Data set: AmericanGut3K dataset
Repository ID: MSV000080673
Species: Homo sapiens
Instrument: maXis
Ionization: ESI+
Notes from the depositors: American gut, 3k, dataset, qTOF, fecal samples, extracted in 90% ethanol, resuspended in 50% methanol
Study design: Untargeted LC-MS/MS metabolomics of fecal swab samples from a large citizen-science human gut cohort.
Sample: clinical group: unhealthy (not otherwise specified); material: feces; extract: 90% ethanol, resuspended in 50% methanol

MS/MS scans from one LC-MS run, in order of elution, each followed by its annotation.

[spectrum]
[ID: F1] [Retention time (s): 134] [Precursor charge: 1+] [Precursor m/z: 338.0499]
113.019 (11)
147.048 (5)
155.038 (35) C5H7N4S+ (piece *Cc1csc(N=C(N)N)n1)
157.048 (9)
189.025 (100) C5H9N4S2+ (piece *SCc1csc(N=C(N)N)n1)
190.030 (12)
191.022 (7)
204.029 (7)
224.988 (5)
250.041 (7) C6H12N5O2S2+ (C2H4N2S lost)
257.248 (7)
259.078 (78) C8H15N6S2+ (piece *N=C(N)CCSCc1csc(N=C(N)N)n1)
260.041 (5)
260.082 (10)
261.077 (9)
275.021 (4) C7H11N6S3+ (CH5NO2 lost)
287.006 (5)
294.893 (5)
296.977 (5)
299.980 (7)
312.197 (6)
316.105 (7)
Interpretation: famotidine, NC(N)=Nc1nc(CSCCC(N)=NS(N)(=O)=O)cs1; C8H15N7O2S3, [M+H]+. No standard was run. Class: Azoles. Confidence 0.91.
Chance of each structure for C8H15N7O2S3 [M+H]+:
famotidine, NC(N)=Nc1nc(CSCCC(N)=NS(N)(=O)=O)cs1 (0.91)
something else (0.09)

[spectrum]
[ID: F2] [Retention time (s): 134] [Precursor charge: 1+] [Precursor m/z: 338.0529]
113.015 (3)
124.033 (5)
140.029 (5)
140.067 (3)
147.004 (3)
148.998 (2)
154.997 (4)
155.037 (33)
189.026 (98) C5H9N4S2+ (piece *SCc1csc(N=C(N)N)n1)
190.037 (3)
191.024 (7)
235.021 (6)
238.097 (3)
259.079 (100) C8H15N6S2+ (piece *N=C(N)CCSCc1csc(N=C(N)N)n1)
260.069 (3)
260.092 (3)
261.070 (3)
273.104 (3)
277.165 (3)
285.023 (4)
336.131 (3)
338.054 (12) precursor
Interpretation: famotidine, NC(N)=Nc1nc(CSCCC(N)=NS(N)(=O)=O)cs1; C8H15N7O2S3, [M+H]+. No standard was run. Class: Azoles. Confidence 0.92.
Chance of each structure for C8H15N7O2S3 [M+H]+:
famotidine, NC(N)=Nc1nc(CSCCC(N)=NS(N)(=O)=O)cs1 (0.92)
something else (0.08)

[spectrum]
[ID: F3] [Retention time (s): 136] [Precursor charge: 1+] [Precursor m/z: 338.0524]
99.023 (3)
113.015 (5)
138.009 (7)
144.099 (3)
147.005 (3)
155.039 (34) C5H7N4S+ (piece *Cc1csc(N=C(N)N)n1)
188.961 (3)
188.984 (3)
189.025 (100) C5H9N4S2+ (piece *SCc1csc(N=C(N)N)n1)
189.123 (2)
189.847 (2)
190.025 (7)
191.020 (9)
198.034 (3)
226.154 (3)
227.992 (3)
233.056 (2)
242.052 (2)
259.040 (3)
259.080 (81) C8H15N6S2+ (piece *N=C(N)CCSCc1csc(N=C(N)N)n1)
260.078 (8)
261.076 (6)
276.900 (2)
281.012 (3)
291.076 (3)
293.009 (2)
331.203 (2)
338.048 (19) precursor
Interpretation: famotidine, NC(N)=Nc1nc(CSCCC(N)=NS(N)(=O)=O)cs1; C8H15N7O2S3, [M+H]+. No standard was run. Confidence 0.93.
Chance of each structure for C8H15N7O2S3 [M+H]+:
famotidine, NC(N)=Nc1nc(CSCCC(N)=NS(N)(=O)=O)cs1 (0.93)
something else (0.07)

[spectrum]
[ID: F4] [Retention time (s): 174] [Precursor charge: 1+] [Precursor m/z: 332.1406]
125.070 (3) C6H9N2O+
143.068 (3)
152.053 (4)
163.042 (3)
173.063 (4)
174.058 (4)
177.078 (3)
178.049 (5) C9H8NO3+ (C8H11FN2 lost)
184.056 (3) C12H7FN+ (C5H12N2O3 lost)
189.046 (5) C10H6FN2O+ (C7H13NO2 lost)
190.048 (6) C10H8NO3+ (C7H11FN2 lost)
203.062 (12) C11H8FN2O+ (C6H11NO2 lost)
204.071 (15)
205.079 (4)
212.084 (3)
215.013 (4)
217.079 (5)
231.057 (17) C12H8FN2O2+ (C5H11NO lost)
231.095 (5)
238.033 (3)
245.106 (31)
246.110 (6)
253.125 (4)
286.137 (4)
288.151 (45) C16H19FN3O+ (CO2 lost)
289.157 (8)
314.130 (21) C17H17FN3O2+ (H2O lost)
332.141 (100) precursor
Interpretation: C17H19FN3O3+; most likely C17H18FN3O3 as [M+H]+. No structure assigned. Confidence 1.00.

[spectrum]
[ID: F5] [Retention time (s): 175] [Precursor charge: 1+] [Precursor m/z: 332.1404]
148.056 (2)
162.035 (2) C9H5FNO+ (C8H14N2O2 lost)
172.960 (2)
177.984 (3)
181.218 (2)
183.068 (2)
189.046 (5) C10H6FN2O+ (C7H13NO2 lost)
191.062 (3) C10H8FN2O+ (C7H11NO2 lost)
203.064 (7)
204.067 (4)
205.080 (5)
220.088 (2) C11H11FN3O+ (C6H8O2 lost)
226.100 (3)
231.056 (15) C12H8FN2O2+ (C5H11NO lost)
231.087 (6) C13H13NO3+•
232.094 (3)
240.123 (3)
241.117 (3)
245.109 (41) C14H14FN2O+ (C3H5NO2 lost)
246.110 (6)
268.146 (3)
271.131 (2)
288.151 (29) C16H19FN3O+ (CO2 lost)
289.156 (5)
314.129 (7) C17H17FN3O2+ (H2O lost)
315.058 (3)
315.136 (2)
332.141 (100) precursor
Interpretation: C17H19FN3O3+; most likely C17H18FN3O3 as [M+H]+. No structure assigned. Confidence 1.00.

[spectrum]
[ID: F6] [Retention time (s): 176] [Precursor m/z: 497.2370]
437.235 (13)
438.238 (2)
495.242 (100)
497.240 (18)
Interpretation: No confident match or formula.

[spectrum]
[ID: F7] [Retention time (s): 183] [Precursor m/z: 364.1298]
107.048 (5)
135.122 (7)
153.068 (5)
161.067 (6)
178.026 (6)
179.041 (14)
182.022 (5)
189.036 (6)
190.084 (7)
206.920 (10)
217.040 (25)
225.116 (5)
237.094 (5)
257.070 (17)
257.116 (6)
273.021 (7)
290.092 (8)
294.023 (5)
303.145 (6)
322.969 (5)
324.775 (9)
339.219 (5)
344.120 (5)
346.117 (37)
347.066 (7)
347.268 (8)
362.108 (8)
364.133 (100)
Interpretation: Not annotated.

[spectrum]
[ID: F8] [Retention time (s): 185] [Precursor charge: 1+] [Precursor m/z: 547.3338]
87.044 (6) C4H7O2+
89.059 (65) C4H9O2+
90.062 (7)
103.037 (11)
131.070 (7) C6H11O3+
133.085 (86) C6H13O3+
134.088 (7)
147.067 (3)
175.096 (6) C8H15O4+
177.111 (59) C8H17O4+
178.112 (4)
219.124 (3)
221.137 (26) C10H21O5+
239.147 (3)
245.064 (3)
265.165 (6) C12H25O6+
267.181 (2)
279.137 (3)
309.189 (7) C14H29O7+
310.190 (3)
327.203 (3)
353.221 (4)
415.254 (5) C18H39O10+ (C6H12O3 lost)
459.277 (6) C20H43O11+ (C4H8O2 lost)
485.261 (4) C21H41O12+ (C3H10O lost)
503.310 (5)
531.262 (9)
547.333 (100) precursor
Interpretation: Composition C24H51O13+; not identified further. Confidence 0.99.

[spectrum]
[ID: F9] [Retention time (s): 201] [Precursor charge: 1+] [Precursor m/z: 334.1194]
167.023 (2)
169.094 (2)
173.065 (2)
175.002 (3)
177.083 (2)
178.028 (2)
191.050 (2)
201.048 (2)
203.030 (2)
208.087 (2)
215.034 (2) C12H7O4+ (C4H10FN3 lost)
217.041 (23) C11H6FN2O2+ (C5H11NO2 lost)
218.041 (7)
230.049 (3)
231.054 (4)
236.052 (4)
245.069 (3) C16H9N2O+ (H8FNO3 lost)
247.053 (5)
248.094 (2)
253.045 (3)
258.012 (3)
273.067 (2) C14H10FN2O3+ (C2H7NO lost)
289.843 (2)
301.130 (3)
316.109 (43) C16H15FN3O3+ (H2O lost)
317.113 (7)
332.142 (8)
334.118 (100) precursor
Interpretation: C16H17FN3O4+; most likely C16H16FN3O4 as [M+H]+. No structure assigned. Class: Quinolines and derivatives. Confidence 0.91.
Chance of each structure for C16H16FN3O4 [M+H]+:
O=CNCCNc1cc2c(cc1F)c(=O)c(C(=O)O)cn2C1CC1 (in silico) (0.17)
CC1COc2c(N3CC(N)C3)c(F)cc3c(=O)c(C(=O)O)cn1c23 (0.08)
something else (0.75)

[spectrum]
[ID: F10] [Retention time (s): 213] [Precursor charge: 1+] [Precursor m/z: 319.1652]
106.065 (2)
124.077 (3)
126.091 (2)
134.060 (12) C8H8NO+ (C9H15NO3 lost)
135.062 (2)
136.075 (3)
138.092 (2)
148.075 (77) C9H10NO+ (C8H13NO3 lost)
149.056 (2)
149.079 (7)
150.082 (4)
166.085 (100) C9H12NO2+ (C8H11NO2 lost)
167.088 (16)
176.071 (8)
177.074 (7)
194.081 (65) C10H12NO3+ (C7H11NO lost)
195.085 (10)
233.123 (2)
259.146 (9)
261.720 (2)
273.157 (23)
283.136 (2)
291.170 (13) C16H23N2O3+ (CO lost)
292.175 (5)
301.154 (42) C17H21N2O3+ (H2O lost)
302.153 (11)
319.164 (45) precursor
Interpretation: C17H23N2O4+; most likely C17H22N2O4 as [M+H]+. No structure assigned. Confidence 0.95.

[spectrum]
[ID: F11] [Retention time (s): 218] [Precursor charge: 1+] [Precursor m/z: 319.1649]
124.073 (4)
134.061 (9) C8H8NO+ (C9H15NO3 lost)
135.069 (4)
143.073 (2)
148.075 (58) C9H10NO+ (C8H13NO3 lost)
149.058 (2)
149.082 (5)
166.041 (3)
166.085 (100) C9H12NO2+ (C8H11NO2 lost)
167.089 (9)
168.947 (2)
171.984 (2)
176.071 (6) C10H10NO2+ (C7H13NO2 lost)
183.102 (3)
186.060 (3)
194.080 (64) C10H12NO3+ (C7H11NO lost)
195.082 (12)
211.024 (2)
229.131 (2)
259.144 (6) C15H19N2O2+ (C2H4O2 lost)
273.161 (26)
289.147 (2)
291.170 (15) C16H23N2O3+ (CO lost)
299.134 (4)
301.154 (62) C17H21N2O3+ (H2O lost)
302.157 (13)
317.146 (3)
319.165 (43) precursor
Interpretation: C17H23N2O4+; most likely C17H22N2O4 as [M+H]+. No structure assigned. Confidence 0.95.

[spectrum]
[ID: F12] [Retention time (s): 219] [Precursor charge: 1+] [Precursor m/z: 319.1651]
120.079 (4)
124.076 (13) C7H10NO+ (C10H13NO3 lost)
134.060 (14) C8H8NO+ (C9H15NO3 lost)
135.066 (8) C5H11O4+ (C12H12N2 lost)
148.075 (72) C9H10NO+ (C8H13NO3 lost)
149.077 (8)
166.086 (100) C9H12NO2+ (C8H11NO2 lost)
167.088 (7)
176.070 (12) C10H10NO2+ (C7H13NO2 lost)
177.081 (8)
194.079 (78)
195.085 (7)
205.098 (3)
230.142 (3)
232.155 (4)
257.129 (4)
258.039 (3)
259.144 (3)
273.160 (39) C16H21N2O2+ (CH2O2 lost)
274.162 (13)
278.171 (3)
291.171 (22) C16H23N2O3+ (CO lost)
292.174 (7)
301.153 (70) C17H21N2O3+ (H2O lost)
302.153 (12)
310.902 (4)
317.144 (3)
319.166 (73) precursor
Interpretation: C17H23N2O4+; most likely C17H22N2O4 as [M+H]+. No structure assigned. Confidence 0.94.

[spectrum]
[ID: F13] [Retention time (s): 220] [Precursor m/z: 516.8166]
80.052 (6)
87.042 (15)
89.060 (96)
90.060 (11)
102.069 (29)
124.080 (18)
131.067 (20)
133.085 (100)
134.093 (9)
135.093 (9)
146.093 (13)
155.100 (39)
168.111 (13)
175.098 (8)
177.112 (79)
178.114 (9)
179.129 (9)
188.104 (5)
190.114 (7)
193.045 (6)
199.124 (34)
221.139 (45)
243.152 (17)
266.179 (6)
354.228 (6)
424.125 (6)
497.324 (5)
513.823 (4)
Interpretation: Unknown.

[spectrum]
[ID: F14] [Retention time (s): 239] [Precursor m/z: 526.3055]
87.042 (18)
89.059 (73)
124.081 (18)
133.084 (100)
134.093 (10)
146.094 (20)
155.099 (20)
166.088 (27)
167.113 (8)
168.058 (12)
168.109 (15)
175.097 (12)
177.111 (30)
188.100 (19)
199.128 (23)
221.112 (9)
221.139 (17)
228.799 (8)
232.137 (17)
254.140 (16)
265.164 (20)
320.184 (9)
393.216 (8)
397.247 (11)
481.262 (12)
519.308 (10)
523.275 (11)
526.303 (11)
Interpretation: No confident match or formula.

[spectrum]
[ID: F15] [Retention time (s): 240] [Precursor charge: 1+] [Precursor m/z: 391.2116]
121.065 (5) C8H9O+
135.080 (34) C9H11O+
159.079 (7)
160.087 (7)
161.095 (22) C11H13O+
171.079 (5) C12H11O+
181.101 (6) C14H13+
185.097 (18) C13H13O+
187.112 (10) C13H15O+
209.097 (5)
223.111 (5)
237.126 (9)
249.127 (10)
251.145 (9)
263.175 (8)
265.159 (19) C19H21O+ (C3H10O5 lost)
279.174 (19) C20H23O+ (C2H8O5 lost)
280.181 (100) C20H24O+•
281.184 (19)
291.175 (6) C21H23O+ (CH8O5 lost)
313.144 (7) C19H21O4+ (C3H10O2 lost)
314.150 (5)
337.183 (13)
355.188 (67) C22H27O4+ (2 H2O lost)
356.195 (11) C22H28O4+•
373.201 (88) C22H29O5+ (H2O lost)
374.201 (12)
391.213 (9) precursor
Interpretation: C22H31O6+; most likely C22H30O6 as [M+H]+. No structure assigned. Confidence 0.92.
Chance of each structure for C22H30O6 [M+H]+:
CC1CC2C(C(O)CC3(C)C2CCC3(O)C(=O)C(O)O)C2(C)C=CC(=O)C=C12 (0.20)
CC1(O)CC2C(C(O)CC3(C)C2CCC3(O)C(=O)CO)C2(C)C=CC(=O)C=C12 (0.09)
CC1CC2C(C(O)CC3(C)C2CC(O)C3(O)C(=O)CO)C2(C)C=CC(=O)C=C12 (0.06)
something else (0.65)

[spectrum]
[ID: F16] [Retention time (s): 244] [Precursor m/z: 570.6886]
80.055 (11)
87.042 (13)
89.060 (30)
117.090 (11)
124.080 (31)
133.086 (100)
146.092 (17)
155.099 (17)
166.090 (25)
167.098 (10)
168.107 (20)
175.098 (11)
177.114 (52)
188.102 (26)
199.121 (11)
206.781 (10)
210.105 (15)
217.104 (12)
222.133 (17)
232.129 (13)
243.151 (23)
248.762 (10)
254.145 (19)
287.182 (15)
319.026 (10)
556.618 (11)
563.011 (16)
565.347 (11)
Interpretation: Unknown.

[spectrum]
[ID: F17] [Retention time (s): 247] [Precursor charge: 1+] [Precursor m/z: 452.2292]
89.059 (4)
131.069 (3)
152.063 (3)
153.069 (5)
165.059 (4)
166.089 (3)
168.064 (3)
178.076 (14) C14H10+•
179.085 (14) C14H11+
180.080 (32) C13H10N+
190.065 (17) C14H8N+
191.070 (8)
192.070 (12)
200.128 (4) C10H18NO3+
205.073 (6)
206.083 (17) C14H10N2+•
207.091 (100) C14H11N2+
208.094 (26)
221.138 (3)
235.098 (98) C14H11N4+
236.101 (11)
306.173 (8)
307.173 (5)
352.175 (52) C19H22N5O2+ (C5H8O2 lost)
353.171 (5)
434.218 (38) C24H28N5O3+ (H2O lost)
435.224 (9)
452.231 (8) precursor
Interpretation: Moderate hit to Valeryl-4-hydroxyvalsartan, CC(O)CCC(=O)N(Cc1ccc(-c2ccccc2-c2nn[nH]n2)cc1)C(C(=O)O)C(C)C; C24H29N5O4 as [M+H]+. The formula is firmer than the structure.

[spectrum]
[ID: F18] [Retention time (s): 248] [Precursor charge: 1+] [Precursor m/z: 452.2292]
89.059 (5)
154.126 (4)
165.067 (6)
177.112 (4)
178.077 (16) C14H10+•
179.083 (13)
180.084 (17)
181.081 (4)
190.065 (12) C14H8N+
191.070 (8)
192.070 (15)
196.076 (4)
200.128 (4) C10H18NO3+
205.077 (6)
206.083 (10) C14H10N2+•
207.090 (93) C14H11N2+
208.097 (27)
235.097 (100)
236.098 (13)
306.169 (7) C17H24NO4+ (C7H6N4 lost)
307.191 (4)
352.176 (46) C19H22N5O2+ (C5H8O2 lost)
353.178 (17)
355.277 (4)
434.218 (42) C24H28N5O3+ (H2O lost)
435.205 (7)
435.224 (8)
452.225 (7) precursor
Interpretation: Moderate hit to Valeryl-4-hydroxyvalsartan, CC(O)CCC(=O)N(Cc1ccc(-c2ccccc2-c2nn[nH]n2)cc1)C(C(=O)O)C(C)C; C24H29N5O4 as [M+H]+. The formula is firmer than the structure.

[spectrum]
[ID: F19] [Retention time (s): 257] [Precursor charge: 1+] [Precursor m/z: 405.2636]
133.097 (5)
149.096 (5)
159.116 (9)
169.102 (10)
195.117 (15) C15H15+
197.133 (10) C15H17+
199.147 (5) C15H19+
211.149 (6)
237.161 (10)
243.138 (8) C16H19O2+ (C8H18O3 lost)
259.141 (7)
269.156 (7)
305.225 (15) C23H29+ (CH8O5 lost)
306.227 (5)
309.187 (5)
323.233 (30)
324.239 (7)
333.219 (6) C24H29O+ (H8O4 lost)
351.233 (63) C24H31O2+ (3 H2O lost)
352.237 (16)
353.248 (9)
369.242 (100) C24H33O3+ (2 H2O lost)
370.244 (10)
371.256 (16)
387.254 (100) C24H35O4+ (H2O lost)
388.255 (9)
389.265 (20)
405.261 (14) precursor
Interpretation: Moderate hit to 3a-7,12-diketo-cholanic-acid, CC(CCC(=O)O)C1CCC2C3C(=O)CC4CC(O)CCC4(C)C3CC(=O)C12C; C24H36O5 as [M+H]+. The formula is firmer than the structure.

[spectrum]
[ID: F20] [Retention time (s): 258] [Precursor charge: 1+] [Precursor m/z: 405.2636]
121.101 (4)
159.118 (5)
169.100 (4)
183.118 (7)
185.131 (8) C14H17+
195.118 (7)
197.133 (7) C15H17+
209.131 (4)
211.148 (7) C16H19+ (C8H18O5 lost)
223.144 (5)
235.143 (4)
243.138 (6) C16H19O2+ (C8H18O3 lost)
291.174 (5)
305.225 (15) C23H29+ (CH8O5 lost)
309.184 (4) C21H25O2+ (C3H12O3 lost)
323.238 (36) C23H31O+ (CH6O4 lost)
333.219 (10) C24H29O+ (H8O4 lost)
341.249 (7)
351.232 (72) C24H31O2+ (3 H2O lost)
352.235 (18)
353.239 (4)
369.242 (88) C24H33O3+ (2 H2O lost)
370.246 (17)
371.265 (4)
387.254 (100) C24H35O4+ (H2O lost)
388.256 (23)
389.266 (5)
405.261 (17) precursor
Interpretation: Formula C24H36O5, ion [M+H]+. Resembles 3a-7,12-diketo-cholanic-acid (OC(=O)CCC(C)C1CCC2C3C(=O)CC4CC(O)CCC4(C)C3CC(=O)C12C) but not peak for peak; possibly an isomer.

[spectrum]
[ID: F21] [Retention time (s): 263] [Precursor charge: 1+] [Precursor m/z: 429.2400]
127.101 (4)
133.087 (4)
174.063 (3)
179.010 (3)
179.064 (6)
180.080 (11) C13H10N+
182.076 (4)
190.064 (8) C14H8N+
192.069 (9) C13H8N2+•
193.047 (9)
195.150 (28) C11H19N2O+
197.087 (4)
203.056 (4)
205.074 (8) C14H9N2+
206.084 (8) C14H10N2+•
207.091 (76) C14H11N2+
208.100 (18) C14H12N2+•
217.091 (4)
274.111 (3)
339.226 (4)
354.085 (4)
386.107 (3)
388.252 (4)
399.017 (5)
414.337 (4)
427.202 (6)
427.248 (8)
429.237 (100) precursor
Interpretation: Composition C25H29N6O+; not identified further. Confidence 0.98.

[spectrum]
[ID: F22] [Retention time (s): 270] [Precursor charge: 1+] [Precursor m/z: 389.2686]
131.085 (8) C10H11+
133.101 (10) C10H13+
143.085 (7) C11H11+
145.099 (7)
157.103 (7)
171.116 (6) C13H15+
183.116 (7) C14H15+
199.147 (9) C15H19+ (C9H18O4 lost)
235.146 (6)
243.140 (6)
245.153 (15) C16H21O2+ (C8H16O2 lost)
253.158 (7)
259.169 (6) C17H23O2+ (C7H14O2 lost)
271.170 (7) C18H23O2+ (C6H14O2 lost)
275.176 (6)
293.190 (7) C21H25O+ (C3H12O3 lost)
335.238 (33) C24H31O+ (3 H2O lost)
336.236 (13)
351.231 (22)
352.234 (10)
353.248 (100) C24H33O2+ (2 H2O lost)
354.255 (24) C24H34O2+•
369.242 (62)
370.247 (17)
371.257 (65) C24H35O3+ (H2O lost)
372.260 (19)
387.253 (20)
389.266 (69) precursor
Interpretation: Composition C24H37O4+; not identified further. Confidence 1.00.
